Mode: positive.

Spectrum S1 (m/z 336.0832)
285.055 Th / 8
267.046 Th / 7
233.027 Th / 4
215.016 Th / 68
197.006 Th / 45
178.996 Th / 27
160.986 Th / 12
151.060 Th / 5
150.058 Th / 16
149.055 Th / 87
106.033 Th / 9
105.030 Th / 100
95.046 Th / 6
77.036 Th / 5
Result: Best formula C15H14FN3O3S as [M+H]+; not identified further. tR 6.0 min.

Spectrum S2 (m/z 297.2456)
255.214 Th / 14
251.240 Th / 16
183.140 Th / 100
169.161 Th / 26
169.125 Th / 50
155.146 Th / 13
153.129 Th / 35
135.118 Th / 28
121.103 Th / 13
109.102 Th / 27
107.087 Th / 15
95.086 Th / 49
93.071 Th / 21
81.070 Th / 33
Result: Ion formula C18H33O3+; adduct and structure open. tR 7.0 min.

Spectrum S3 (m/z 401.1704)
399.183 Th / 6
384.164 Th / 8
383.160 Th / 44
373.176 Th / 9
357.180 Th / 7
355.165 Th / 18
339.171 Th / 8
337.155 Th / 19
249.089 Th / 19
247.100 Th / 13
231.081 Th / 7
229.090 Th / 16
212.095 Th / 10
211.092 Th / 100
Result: C22H23F2N2O3+ fits the precursor and fragments; [M+H]+ of C22H22F2N2O3. Structure not assigned. tR 3.5 min.

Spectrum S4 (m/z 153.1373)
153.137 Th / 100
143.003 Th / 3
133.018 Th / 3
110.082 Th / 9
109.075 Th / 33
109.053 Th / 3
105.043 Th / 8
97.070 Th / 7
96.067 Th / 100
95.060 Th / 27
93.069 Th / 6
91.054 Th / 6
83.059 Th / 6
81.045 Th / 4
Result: Ion formula C9H17N2+; adduct and structure open. Likely class: Azoles. tR 3.0 min.

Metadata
Source: Homo sapiens
MS platform: impact
Extract: methanol-water (1:1)
Clinical group: healthy
Material: feces
Method: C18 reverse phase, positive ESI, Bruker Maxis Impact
Project: SEED Grants - - Fecal
Keywords: GNPS, SEED Grants, Metabolomics, Fecal
